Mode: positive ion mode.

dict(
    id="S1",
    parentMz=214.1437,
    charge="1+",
    data=[(196.1333,100,"C11H18NO2+"),(214.1434,81,"C11H20NO3+ precursor"),(141.0006,12),(124.1119,11,"C8H14N+"),(168.1380,8,"C10H18NO+"),(62.0606,7,"C2H8NO+"),(86.0966,7,"C5H12N+"),(170.1170,5),(152.0701,5,"C8H10NO2+"),(95.0493,5,"C6H7O+"),(53.0393,5,"C4H5+"),(158.0267,5),(196.1541,5),(79.0546,5,"C6H7+"),(128.0710,4,"C6H10NO2+"),(182.0819,4),(154.0859,4,"C8H12NO2+"),(168.1016,4),(107.0858,4),(196.1009,4),(152.1072,3),(55.0548,3),(98.0602,3),(186.1488,3),(69.0705,3),(57.0706,3),(83.0861,3),(97.1014,3)]
)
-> The ion is C11H20NO3+. Confidence 0.99. RT 138 s.

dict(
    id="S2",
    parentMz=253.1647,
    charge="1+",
    data=[(89.0602,100,"C4H9O2+"),(133.0860,22,"C6H13O3+"),(59.0499,18,"C3H7O+"),(235.1072,10),(219.0970,7),(195.1221,7),(208.0964,6),(207.1140,6),(161.0955,5),(137.0958,5,"C9H13O+"),(107.0699,4,"C4H11O3+"),(124.0756,4),(87.0443,4),(164.1068,4),(165.0534,4),(236.0903,3),(119.0856,3),(165.0905,3),(107.0853,3),(166.0850,3),(147.0802,3),(235.0775,3),(109.0652,3),(197.1165,3),(105.0700,3),(161.0591,3),(121.0648,3),(133.0754,3)]
)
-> Likely formula C11H24O6 ([M+H]+, ion C11H25O6+). Confidence 0.98. RT 137 s.
Chance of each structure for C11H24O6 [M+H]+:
- 0.07 CC(CO)OCCOCCOCCOCCO (in silico)
- 0.03 OCCCOCCOCCOCCOCCO (in silico)
- 0.90 not listed

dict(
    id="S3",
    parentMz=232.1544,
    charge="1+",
    data=[(86.0970,100,"C5H12N+"),(214.1436,62,"C11H20NO3+"),(186.1488,59,"C10H20NO2+"),(196.1332,52,"C11H18NO2+"),(168.1384,32,"C10H18NO+"),(69.0705,28,"C5H9+"),(111.0444,18,"C6H7O2+"),(128.0708,16,"C6H10NO2+"),(104.1073,15,"C5H14NO+"),(87.0809,14,"C5H11O+"),(140.0705,10),(100.0762,10,"C5H10NO+"),(112.0761,7,"C6H10NO+"),(187.1230,6),(70.0657,4,"C4H8N+"),(83.0496,4,"C5H7O+"),(101.0603,4),(129.0548,3),(82.0657,2),(85.0653,2),(55.0549,2)]
)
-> The ion is C11H22NO4+. Confidence 1.00. RT 142 s.

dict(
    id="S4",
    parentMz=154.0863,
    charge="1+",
    data=[(154.0863,100,"C8H12NO2+ precursor"),(112.0760,78,"C6H10NO+"),(126.0915,26,"C7H12NO+"),(111.0808,14,"C7H11O+"),(108.0810,14,"C7H10N+"),(136.0759,12,"C8H10NO+"),(109.0650,5,"C7H9O+"),(110.0603,5,"C6H8NO+"),(111.0680,4),(136.0396,3),(67.0550,2),(81.0704,2),(139.0632,2),(55.0547,2),(68.9432,2)]
)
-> The ion is C8H12NO2+. Confidence 1.00. RT 135 s.

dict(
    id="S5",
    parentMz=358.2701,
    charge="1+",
    data=[(358.2694,100,"C18H36N3O4+ precursor"),(114.0916,96,"C6H12NO+"),(100.1125,91,"C6H14N+"),(74.0970,26,"C4H12N+"),(209.1647,22,"C12H21N2O+"),(340.2586,11),(227.1755,11,"C12H23N2O2+"),(322.2484,5),(83.0860,5,"C6H11+"),(55.0549,5,"C4H7+"),(213.1964,4),(242.1393,4),(117.1389,4),(214.1440,3),(96.0810,3),(226.1915,3),(224.1283,2),(210.1491,2),(111.0444,2),(206.1178,2),(69.0704,2)]
)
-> Likely formula C18H35N3O4 ([M+H]+, ion C18H36N3O4+). Confidence 0.96. RT 136 s.
Chance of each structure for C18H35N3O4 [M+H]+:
- 0.06 6-[6-(6-aminohexanoylamino)hexanoylamino]hexanoic acid, NCCCCCC(=O)NCCCCCC(=O)NCCCCCC(=O)O
- 0.05 NCCCCCCNC(=O)CCCCC(=O)NCCCCCC(=O)O (in silico)
- 0.89 not listed

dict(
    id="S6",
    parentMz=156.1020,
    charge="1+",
    data=[(83.0861,100,"C6H11+"),(111.0808,67,"C7H11O+"),(69.0705,50,"C5H9+"),(156.1019,46,"C8H14NO2+ precursor"),(110.0967,34,"C7H12N+"),(128.1071,33,"C7H14NO+"),(139.0755,31,"C8H11O2+"),(55.0549,29,"C4H7+"),(138.0912,27,"C8H12NO+"),(93.0704,25,"C7H9+"),(95.0859,22,"C7H11+"),(86.0970,21,"C5H12N+"),(55.0185,14,"C3H3O+"),(121.0650,12,"C8H9O+"),(67.0549,12,"C5H7+"),(110.0688,11),(85.1018,10,"C6H13+"),(97.0649,9,"C6H9O+"),(79.0548,7,"C6H7+"),(86.0604,6,"C4H8NO+"),(58.0658,6,"C3H8N+"),(82.0737,6),(114.0551,4,"C5H8NO2+"),(96.0450,4),(72.0451,4),(81.0703,4),(95.0497,3),(91.0545,3)]
)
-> The ion is C8H14NO2+. Confidence 1.00. RT 145 s.

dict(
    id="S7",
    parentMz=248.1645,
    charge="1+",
    data=[(248.1646,100,"C15H22NO2+ precursor"),(202.1232,4,"C13H16NO+"),(230.1184,4),(174.0915,3,"C11H12NO+"),(202.0881,3),(188.1073,3,"C12H14NO+"),(188.0716,3),(125.0602,3,"C7H9O2+"),(230.0812,3),(142.0864,3,"C7H12NO2+"),(206.1156,2),(152.0709,2,"C8H10NO2+"),(202.1593,2,"C14H20N+"),(110.0607,2,"C6H8NO+"),(140.0702,2,"C7H10NO2+"),(69.9400,1),(146.0589,1),(59.0498,1,"C3H7O+"),(110.1063,1)]
)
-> The ion is C15H22NO2+. Confidence 0.92. RT 148 s.

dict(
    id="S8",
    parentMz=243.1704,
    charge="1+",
    data=[(198.1488,100,"C11H20NO2+"),(226.1439,89,"C12H20NO3+"),(98.0969,35,"C6H12N+"),(116.1073,24,"C6H14NO+"),(81.0705,21,"C6H9+"),(128.0710,16,"C6H10NO2+"),(100.0761,14,"C5H10NO+"),(99.0808,14,"C6H11O+"),(111.0446,11,"C6H7O2+"),(197.0970,6),(110.0607,6,"C6H8NO+"),(142.0870,4,"C7H12NO2+"),(208.1338,4,"C12H18NO2+"),(164.1440,4),(114.0919,4),(169.1022,4),(83.0498,4),(215.0704,3),(197.0606,3),(85.0655,3),(141.0706,3),(198.1151,3),(143.0855,3),(82.0661,3),(79.0548,3),(173.0970,2),(152.0714,2),(159.0815,2)]
)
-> The ion is C12H23N2O3+. Confidence 1.00. RT 136 s.
Chance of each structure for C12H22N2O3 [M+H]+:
- 0.11 NC(=O)CCCCC(=O)NCCCCCC=O (in silico)
- 0.89 not listed

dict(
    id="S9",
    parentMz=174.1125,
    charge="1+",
    data=[(58.0658,100,"C3H8N+"),(104.0709,87,"C4H10NO2+"),(71.0498,19,"C4H7O+"),(128.1072,3)]
)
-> Likely formula C8H15NO3 ([M+H]+, ion C8H16NO3+). Confidence 0.99. RT 140 s.

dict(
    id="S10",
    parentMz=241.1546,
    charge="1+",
    data=[(241.1545,100,"C12H21N2O3+ precursor"),(58.0658,100,"C3H8N+"),(195.1492,32,"C11H19N2O+"),(128.1071,22,"C7H14NO+"),(155.1179,20,"C8H15N2O+"),(156.1020,19,"C8H14NO2+"),(110.0967,2),(223.1442,2)]
)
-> The ion is C12H21N2O3+. Confidence 0.99. RT 138 s.

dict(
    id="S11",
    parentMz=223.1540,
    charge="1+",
    data=[(59.0499,100,"C3H7O+"),(89.0602,19,"C4H9O2+"),(163.1116,17),(57.0342,10,"C3H5O+"),(177.0904,10),(107.0705,9,"C4H11O3+"),(149.0961,9),(205.1214,8),(177.1270,4),(117.0911,4,"C6H13O2+"),(135.0803,4),(159.0802,3),(149.0597,3),(107.0857,3),(163.0751,3),(131.0857,3),(177.0540,3),(135.1167,3),(187.1112,2),(145.1011,2),(121.0649,2),(133.1009,2),(121.1011,2),(195.1001,2)]
)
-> Likely formula C10H22O5 ([M+H]+, ion C10H23O5+). Confidence 0.99. RT 144 s.

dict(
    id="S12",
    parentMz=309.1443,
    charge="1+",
    data=[(309.1440,100,"C15H21N2O5+ precursor"),(265.1548,51,"C14H21N2O3+"),(291.1329,48),(247.1440,42,"C14H19N2O2+"),(230.1178,35,"C14H16NO2+"),(202.1224,34,"C13H16NO+"),(291.0952,29),(263.1389,27,"C14H19N2O3+"),(248.1283,24,"C14H18NO3+"),(160.0758,21,"C10H10NO+"),(162.0912,20,"C10H12NO+"),(173.0966,19,"C12H13O+"),(218.1185,18,"C13H16NO2+"),(217.0839,18),(189.0913,17,"C12H13O2+"),(263.0959,16),(203.0699,16,"C12H11O3+"),(175.0751,15,"C11H11O2+"),(292.1168,14),(245.0807,13,"C14H13O4+"),(177.1025,13,"C10H13N2O+"),(161.0961,13,"C11H13O+"),(119.0858,12,"C9H11+"),(159.0805,12,"C11H11O+"),(202.0860,11,"C12H12NO2+"),(95.0493,11,"C6H7O+"),(201.0906,11),(97.0649,11,"C6H9O+")]
)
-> The ion is C15H21N2O5+. Confidence 0.98. RT 139 s.

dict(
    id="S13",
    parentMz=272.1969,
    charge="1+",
    data=[(128.1071,100,"C7H14NO+"),(83.0861,54,"C6H11+"),(255.1701,47),(145.1335,18,"C7H17N2O+"),(227.1759,12,"C12H23N2O2+"),(55.0549,11,"C4H7+"),(128.0710,9,"C6H10NO2+"),(100.0763,7,"C5H10NO+"),(100.1123,7,"C6H14N+"),(58.0294,6,"C2H4NO+"),(272.1979,6,"C13H26N3O3+ precursor"),(59.0497,3),(111.0441,3),(210.1480,2),(237.1588,2),(58.0659,2)]
)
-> The ion is C13H26N3O3+. Confidence 0.96. RT 146 s.

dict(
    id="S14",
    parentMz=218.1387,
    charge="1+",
    data=[(182.1176,100,"C10H16NO2+"),(200.1280,95,"C10H18NO3+"),(62.0608,30,"C2H8NO+"),(83.0859,18,"C6H11+"),(194.9417,9),(212.9506,8),(111.0804,7,"C7H11O+"),(190.0866,6),(200.1488,6),(144.0798,5),(166.9446,5),(97.0653,5,"C6H9O+"),(55.0549,5,"C4H7+"),(203.0942,5),(138.0550,4,"C7H8NO2+"),(162.0919,4),(93.0703,4,"C7H9+"),(95.0864,4,"C7H11+"),(138.0919,4),(69.0702,4),(110.0963,4),(60.9541,3)]
)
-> The ion is C10H20NO4+. Confidence 1.00. RT 151 s.

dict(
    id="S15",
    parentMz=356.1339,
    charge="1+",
    data=[(74.0970,100,"C4H12N+"),(182.0816,13,"C9H12NO3+"),(338.1236,13,"C16H20NO7+"),(57.0705,9,"C4H9+"),(220.2002,9),(138.0919,8,"C8H12NO+"),(320.1151,7),(203.1066,6,"C13H15O2+"),(321.0979,6,"C16H17O7+"),(278.1001,6),(292.1184,6,"C15H18NO5+"),(274.1075,5,"C15H16NO4+"),(293.1041,5),(246.1115,5),(275.0899,5),(292.0833,5,"C14H14NO6+"),(296.1120,5),(95.0494,5,"C6H7O+"),(232.0969,4,"C13H14NO3+"),(220.2220,4),(220.0981,4,"C12H14NO3+"),(250.1086,4,"C13H16NO4+"),(303.1223,4),(176.1084,4,"C11H14NO+"),(110.0602,4),(153.0546,4),(96.0441,4),(157.1000,4)]
)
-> The ion is C16H22NO8+. Confidence 0.98. RT 152 s.

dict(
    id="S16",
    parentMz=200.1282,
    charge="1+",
    data=[(182.1176,100,"C10H16NO2+"),(200.1278,69,"C10H18NO3+ precursor"),(139.0754,29,"C8H11O2+"),(182.0811,13),(110.0967,10,"C7H12N+"),(128.9513,10),(146.9613,10),(126.0550,9,"C6H8NO2+"),(62.0606,9,"C2H8NO+"),(140.0703,9,"C7H10NO2+"),(95.0858,8,"C7H11+"),(158.0814,7,"C7H12NO3+"),(98.0602,7,"C5H8NO+"),(74.0969,6,"C4H12N+"),(83.0858,6,"C6H11+"),(138.0907,5),(154.1223,5,"C9H16NO+"),(135.9448,5),(55.9350,5),(153.9560,4),(67.0548,4,"C5H7+"),(111.0803,4),(112.0757,4),(75.1002,3),(158.9611,3),(156.1017,3),(123.0802,3),(99.0439,3)]
)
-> The ion is C10H18NO3+. Confidence 0.96. RT 151 s.

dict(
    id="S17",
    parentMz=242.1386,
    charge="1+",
    data=[(114.0916,100,"C6H12NO+"),(214.1438,16,"C11H20NO3+"),(83.0861,11,"C6H11+"),(96.0812,8,"C6H10N+"),(58.0658,4,"C3H8N+"),(69.0705,4,"C5H9+"),(196.1332,4),(104.0709,4),(55.0549,3),(111.0445,2),(224.1279,2)]
)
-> The ion is C12H20NO4+. Confidence 1.00. RT 142 s.

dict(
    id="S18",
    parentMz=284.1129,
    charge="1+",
    data=[(266.1023,100,"C13H16NO5+"),(60.0451,37,"C2H6NO+"),(238.1073,37,"C12H16NO4+"),(192.1018,35,"C11H14NO2+"),(107.0860,23,"C8H11+"),(151.0757,21,"C9H11O2+"),(284.1103,18),(220.0966,13,"C12H14NO3+"),(133.0648,11,"C9H9O+"),(74.0969,8,"C4H12N+"),(164.1071,6,"C10H14NO+"),(178.0865,6,"C10H12NO2+"),(266.0689,6),(266.1346,6),(248.0939,5),(176.1068,5,"C11H14NO+"),(60.0483,5),(175.0753,5,"C11H11O2+"),(150.0903,5),(177.0909,5,"C11H13O2+"),(105.0703,5,"C8H9+"),(121.1012,4,"C9H13+"),(248.1277,4),(93.0704,4,"C7H9+"),(194.1182,4),(131.0854,3),(210.1115,3),(220.0624,3)]
)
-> Likely formula C13H17NO6 ([M+H]+, ion C13H18NO6+). Confidence 0.97. RT 148 s.

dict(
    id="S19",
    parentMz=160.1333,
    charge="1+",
    data=[(97.1016,100,"C7H13+"),(83.0861,72,"C6H11+"),(55.0549,61,"C4H7+"),(125.0962,50,"C8H13O+"),(107.0859,31,"C8H11+"),(79.0549,17,"C6H7+"),(143.1073,15,"C8H15O2+"),(81.0705,14,"C6H9+"),(142.1230,13,"C8H16NO+"),(55.9352,12),(57.0707,12,"C4H9+"),(62.0608,11,"C2H8NO+"),(69.0342,10,"C4H5O+"),(69.0703,10,"C5H9+"),(86.0607,10,"C4H8NO+"),(132.0659,8),(57.0343,7,"C3H5O+"),(100.0761,7,"C5H10NO+"),(56.9353,7),(137.0017,7),(96.0445,6),(71.0861,6,"C5H11+"),(129.9539,6),(55.0185,6,"C3H3O+"),(67.0550,5,"C5H7+"),(84.0447,5,"C4H6NO+"),(137.9866,4),(147.9645,4)]
)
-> The ion is C8H18NO2+. Confidence 1.00. RT 148 s.

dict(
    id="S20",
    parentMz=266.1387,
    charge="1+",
    data=[(234.1124,100,"C13H16NO3+"),(178.1591,48,"C12H20N+"),(266.1389,20,"C14H20NO4+ precursor"),(206.1160,8),(248.1279,6,"C14H18NO3+"),(220.0963,6),(192.1013,5),(248.0914,5),(220.1328,4),(188.1073,3),(176.1064,2),(174.0918,2),(220.1696,2),(162.0911,2)]
)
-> The ion is C14H20NO4+. Confidence 1.00. RT 135 s.

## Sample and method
Source given for the study: environmental samples
Acquired on: Q Exactive
Setting: CTD cast seawater
Method: LC-MS/MS positive mode, Q Exactive
Material: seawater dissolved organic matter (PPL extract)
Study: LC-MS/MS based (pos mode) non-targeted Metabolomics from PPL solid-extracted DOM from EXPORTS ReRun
